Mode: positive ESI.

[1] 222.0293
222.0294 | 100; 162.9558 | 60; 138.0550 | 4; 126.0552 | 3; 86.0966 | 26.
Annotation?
C5H14NO4P, seen as [M+K]+; assigned to Phosphocholine, C[N+](C)(C)CCOP(=O)([O-])O. Estimated probability 0.90. Observed at 67 s.
Chance of each structure for C5H14NO4P [M+K]+: Phosphocholine, C[N+](C)(C)CCOP(=O)([O-])O 0.90 | other 0.10

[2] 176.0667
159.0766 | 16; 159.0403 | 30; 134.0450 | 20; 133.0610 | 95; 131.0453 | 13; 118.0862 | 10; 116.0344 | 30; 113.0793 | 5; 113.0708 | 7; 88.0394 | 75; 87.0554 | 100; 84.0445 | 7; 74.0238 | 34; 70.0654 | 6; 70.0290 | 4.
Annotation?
Ion C5H10N3O4+, likely [M+H]+ of C5H9N3O4; structure open. Estimated probability 0.97. Observed at 68 s.
Chance of each structure for C5H9N3O4 [M+H]+: 4-amino-2-(carbamoylamino)-4-oxobutanoic acid, NC(=O)CC(NC(N)=O)C(=O)O 0.43 | 2-amino-4-(carbamoylamino)-4-oxobutanoic acid, NC(=O)NC(=O)CC(N)C(=O)O 0.27 | other 0.30

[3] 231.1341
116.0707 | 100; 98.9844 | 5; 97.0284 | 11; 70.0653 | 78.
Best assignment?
Ion formula C10H19N2O4+; adduct and structure open. Estimated probability 1.00. Observed at 68 s.

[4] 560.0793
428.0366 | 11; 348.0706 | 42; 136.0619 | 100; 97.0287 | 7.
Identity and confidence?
[M+H]+ of C15H23N5O14P2: Adenosine 5'-diphosphoribose, Nc1ncnc2c1ncn2C1OC(COP(=O)(O)OP(=O)(O)OCC(O)C(O)C(O)C=O)C(O)C1O, or an isomer much like it. Likely class: Purine nucleotides. Estimated probability 1.00. Observed at 69 s.
Chance of each structure for C15H23N5O14P2 [M+H]+: Adenosine 5'-diphosphoribose, Nc1ncnc2c1ncn2C1OC(COP(=O)(O)OP(=O)(O)OCC2OC(O)C(O)C2O)C(O)C1O 0.13 | other 0.87

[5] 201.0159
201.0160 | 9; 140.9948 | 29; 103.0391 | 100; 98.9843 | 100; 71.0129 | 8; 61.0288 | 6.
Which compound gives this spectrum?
Ion C4H10O7P+, likely [M+H]+ of C4H9O7P; structure open. Estimated probability 0.99. Observed at 69 s.
Chance of each structure for C4H9O7P [M+H]+: COC(=O)C(O)COP(=O)(O)O (in silico) 0.20 | Erythrose 4-phosphate, O=CC(O)C(O)COP(=O)(O)O 0.08 | other 0.72

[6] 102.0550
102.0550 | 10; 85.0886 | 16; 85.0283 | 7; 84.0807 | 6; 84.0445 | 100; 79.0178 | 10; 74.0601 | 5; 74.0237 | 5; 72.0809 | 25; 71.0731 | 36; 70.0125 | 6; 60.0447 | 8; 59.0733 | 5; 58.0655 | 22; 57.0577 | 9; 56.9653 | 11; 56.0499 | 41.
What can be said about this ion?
Ion formula C4H8NO2+; adduct and structure open. May be an in-source fragment. Estimated probability 1.00. Observed at 69 s.

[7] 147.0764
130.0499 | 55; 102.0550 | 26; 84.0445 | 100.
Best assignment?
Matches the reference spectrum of Glutamine. Formula C5H10N2O3, ion [M+H]+, structure N=C(O)CCC(N)C(=O)O. Compound class: Organic acids and derivatives / Carboxylic acids and derivatives. Observed at 69 s.

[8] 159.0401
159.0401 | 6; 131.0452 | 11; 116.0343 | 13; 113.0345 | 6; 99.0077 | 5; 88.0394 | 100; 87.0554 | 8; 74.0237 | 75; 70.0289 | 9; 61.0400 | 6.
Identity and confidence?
[M+H]+ of Dihydroorotic acid (C5H6N2O4); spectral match. O=C1CC(C(=O)O)NC(=O)N1 Possibly an in-source product of scan 2. Observed at 70 s.

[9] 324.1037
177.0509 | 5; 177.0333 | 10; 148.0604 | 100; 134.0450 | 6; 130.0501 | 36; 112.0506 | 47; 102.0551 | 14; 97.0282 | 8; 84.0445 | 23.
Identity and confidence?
Ion formula C10H18N3O9+; adduct and structure open. Another ion of the same compound would help confirm this. Estimated probability 0.91. Observed at 70 s.

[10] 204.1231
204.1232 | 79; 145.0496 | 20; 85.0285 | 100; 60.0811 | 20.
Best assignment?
Fragments: 85.0285 C4H5O2+, 60.0811 C3H10N+. Ion formula C9H18NO4+; adduct and structure open. Likely class: Carboxylic acids and derivatives. Estimated probability 1.00. Observed at 72 s.

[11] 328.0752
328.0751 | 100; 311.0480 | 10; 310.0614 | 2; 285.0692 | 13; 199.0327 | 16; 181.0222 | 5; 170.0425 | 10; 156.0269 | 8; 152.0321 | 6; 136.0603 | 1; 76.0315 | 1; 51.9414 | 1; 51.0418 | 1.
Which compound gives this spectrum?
Ion formula C10H15N3NaO8+; adduct and structure open. Estimated probability 1.00. Observed at 73 s.

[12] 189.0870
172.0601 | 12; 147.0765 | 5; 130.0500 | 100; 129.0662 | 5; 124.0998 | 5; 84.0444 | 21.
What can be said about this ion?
Peaks explained: 172.0601 C7H10NO4+, 130.0500 C5H8NO3+, 84.0444 C4H6NO+. C7H12N2O4, seen as [M+H]+. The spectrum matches Aceglutamide, CC(O)=NC(CCC(=N)O)C(=O)O (MSI level 2). Observed at 84 s.

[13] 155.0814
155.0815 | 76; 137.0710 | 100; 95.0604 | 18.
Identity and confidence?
Ion C7H11N2O2+, likely [M+H]+ of C7H10N2O2; structure open. Estimated probability 1.00. Observed at 85 s.

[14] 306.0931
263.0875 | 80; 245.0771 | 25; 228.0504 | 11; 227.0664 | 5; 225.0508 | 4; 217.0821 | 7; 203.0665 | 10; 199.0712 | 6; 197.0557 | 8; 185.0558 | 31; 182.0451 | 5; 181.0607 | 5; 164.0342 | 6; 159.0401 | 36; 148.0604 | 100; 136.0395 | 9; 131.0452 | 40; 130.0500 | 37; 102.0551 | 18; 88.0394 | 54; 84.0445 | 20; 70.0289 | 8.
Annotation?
Main product ions: 263.0875 C9H15N2O7+, 148.0604 C5H10NO4+, 131.0452 C4H7N2O3+, 88.0394 C3H6NO2+. Ion C10H16N3O8+, likely [M+H]+ of C10H15N3O8; structure open. Likely class: Carboxylic acids and derivatives. Estimated probability 1.00. Observed at 85 s.
Chance of each structure for C10H15N3O8 [M+H]+: NC(=O)NC(CC(=O)O)C(=O)NC(CCC(=O)O)C(=O)O (in silico) 0.23 | other 0.77

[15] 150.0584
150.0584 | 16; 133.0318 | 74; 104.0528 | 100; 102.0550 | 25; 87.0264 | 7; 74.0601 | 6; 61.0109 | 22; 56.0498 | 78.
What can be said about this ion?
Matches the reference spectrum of Methionine. Formula C5H11NO2S, ion [M+H]+, structure CSCCC(N)C(=O)O. Class: Organic acids and derivatives / Carboxylic acids and derivatives. Observed at 85 s.

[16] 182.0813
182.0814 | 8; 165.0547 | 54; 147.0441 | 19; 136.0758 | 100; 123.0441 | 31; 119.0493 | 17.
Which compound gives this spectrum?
Assigned ions: 165.0547 C9H9O3+, 136.0758 C8H10NO+, 123.0441 C7H7O2+. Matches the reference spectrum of Tyrosine. Formula C9H11NO3, ion [M+H]+, structure NC(Cc1ccc(O)cc1)C(=O)O. (Organic acids and derivatives > Carboxylic acids and derivatives). Observed at 86 s.

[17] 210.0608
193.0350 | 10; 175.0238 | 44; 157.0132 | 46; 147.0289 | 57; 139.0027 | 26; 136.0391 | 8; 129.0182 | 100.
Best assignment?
Fragment formulas: 147.0289 C5H7O5+, 129.0182 C5H5O4+. Level 2: Citric acid | C6H8O7 | [M+NH4]+ | O=C(O)CC(O)(CC(=O)O)C(=O)O. Observed at 86 s.

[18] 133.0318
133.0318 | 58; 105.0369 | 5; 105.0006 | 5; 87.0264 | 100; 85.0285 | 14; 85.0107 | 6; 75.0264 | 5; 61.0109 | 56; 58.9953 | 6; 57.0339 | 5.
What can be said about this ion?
Ion formula C5H9O2S+; adduct and structure open. Likely class: Lactones. Estimated probability 1.00. Observed at 86 s.

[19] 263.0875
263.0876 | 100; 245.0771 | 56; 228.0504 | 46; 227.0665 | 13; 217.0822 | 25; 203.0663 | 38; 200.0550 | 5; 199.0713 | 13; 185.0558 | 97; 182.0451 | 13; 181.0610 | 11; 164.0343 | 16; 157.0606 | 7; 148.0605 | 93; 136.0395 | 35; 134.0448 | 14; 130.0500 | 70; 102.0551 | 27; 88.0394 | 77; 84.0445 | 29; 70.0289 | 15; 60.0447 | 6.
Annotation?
Ion formula C9H15N2O7+; adduct and structure open. Likely class: Carboxylic acids and derivatives. Estimated probability 1.00. Observed at 86 s.

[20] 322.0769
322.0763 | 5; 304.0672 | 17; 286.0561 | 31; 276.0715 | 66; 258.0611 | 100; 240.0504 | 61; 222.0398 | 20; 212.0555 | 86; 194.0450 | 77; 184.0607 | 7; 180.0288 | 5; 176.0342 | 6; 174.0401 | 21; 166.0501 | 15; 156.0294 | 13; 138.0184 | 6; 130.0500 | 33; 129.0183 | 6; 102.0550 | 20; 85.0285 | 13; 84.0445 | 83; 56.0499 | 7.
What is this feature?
Assigned ions: 276.0715 C10H14NO8+, 258.0611 C10H12NO7+, 240.0504 C10H10NO6+, 212.0555 C9H10NO5+, 194.0450 C9H8NO4+, 84.0445 C4H6NO+. Ion C11H16NO10+, likely [M+H]+ of C11H15NO10; structure open. Estimated probability 0.99. Observed at 87 s.
Chance of each structure for C11H15NO10 [M+H]+: O=C(O)CCC(NC(=O)CC(O)(CC(=O)O)C(=O)O)C(=O)O 0.37 | O=C(O)CCC(NC(=O)C(O)(CC(=O)O)CC(=O)O)C(=O)O 0.11 | NC(CCC(=O)O)C(=O)OC(CC(=O)O)(CC(=O)O)C(=O)O 0.06 | other 0.46

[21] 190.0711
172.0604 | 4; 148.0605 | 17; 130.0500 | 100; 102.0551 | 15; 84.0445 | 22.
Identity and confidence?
Level 2: N-acetyl-dl-glutamic acid | C7H11NO5 | [M+H]+ | CC(=O)NC(CCC(=O)O)C(=O)O. Observed at 88 s.

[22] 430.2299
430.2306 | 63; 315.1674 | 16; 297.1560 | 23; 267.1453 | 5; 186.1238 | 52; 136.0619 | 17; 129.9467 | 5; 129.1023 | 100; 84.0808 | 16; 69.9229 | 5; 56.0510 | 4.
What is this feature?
Peaks explained: 186.1238 C8H16N3O2+, 129.1023 C6H13N2O+. Ion C18H32N5O7+, likely [M+H]+ of C18H31N5O7; structure open. Estimated probability 0.91. Observed at 92 s.
Chance of each structure for C18H31N5O7 [M+H]+: NCCCCC(NC(=O)CNC(=O)C(N)CCC(=O)O)C(=O)N1CCCC1C(=O)O (in silico) 0.07 | NCCCCC(N)C(=O)NCC(=O)NC(CCC(=O)O)C(=O)N1CCCC1C(=O)O (in silico) 0.03 | other 0.90

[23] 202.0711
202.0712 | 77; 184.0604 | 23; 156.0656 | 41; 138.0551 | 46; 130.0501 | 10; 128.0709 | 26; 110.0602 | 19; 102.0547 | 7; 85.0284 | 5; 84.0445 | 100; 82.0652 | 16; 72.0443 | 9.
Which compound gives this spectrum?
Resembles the [M+H]+ spectrum of a known compound (CC(NC(CCC(=O)O)C(=O)O)C(=O)O, m/z 220.0816); the precursor differs by -H2O. Ion formula C8H12NO5+. The link is tentative. Observed at 92 s.

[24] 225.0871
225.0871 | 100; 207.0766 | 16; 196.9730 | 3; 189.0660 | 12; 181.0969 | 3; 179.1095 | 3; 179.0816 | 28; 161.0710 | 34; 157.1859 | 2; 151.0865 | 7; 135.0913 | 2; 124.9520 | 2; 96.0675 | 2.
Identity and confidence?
Ion C10H13N2O4+, likely [M+H]+ of C10H12N2O4; structure open. Estimated probability 0.88. Observed at 93 s.
Chance of each structure for C10H12N2O4 [M+H]+: 3-[5-(2-carboxyethyl)pyrazin-2-yl]propanoic acid, O=C(O)CCc1cnc(CCC(=O)O)cn1 0.22 | other 0.78

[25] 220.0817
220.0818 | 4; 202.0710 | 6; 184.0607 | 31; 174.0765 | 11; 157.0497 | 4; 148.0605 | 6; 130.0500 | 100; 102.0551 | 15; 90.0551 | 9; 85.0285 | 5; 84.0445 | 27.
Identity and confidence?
Ion C8H14NO6+, likely [M+H]+ of C8H13NO6; structure open. Likely class: Carboxylic acids and derivatives. Estimated probability 1.00. Observed at 94 s.
Chance of each structure for C8H13NO6 [M+H]+: N-lactoylglutamic acid, CC(O)C(=O)NC(CCC(=O)O)C(=O)O 0.49 | other 0.51

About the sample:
Instrument: Q Exactive HF
Preparation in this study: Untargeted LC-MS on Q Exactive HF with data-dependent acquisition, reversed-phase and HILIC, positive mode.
This injection: run type: pooled QC; method: reversed-phase LC, positive mode, DDA
Data set: Metabolomics Workbench ST001429 - GNPS MYC regulates ribosome biogenesis and mitochondrial gene expression programs through its interaction with Host Cell Factor-1
Tags: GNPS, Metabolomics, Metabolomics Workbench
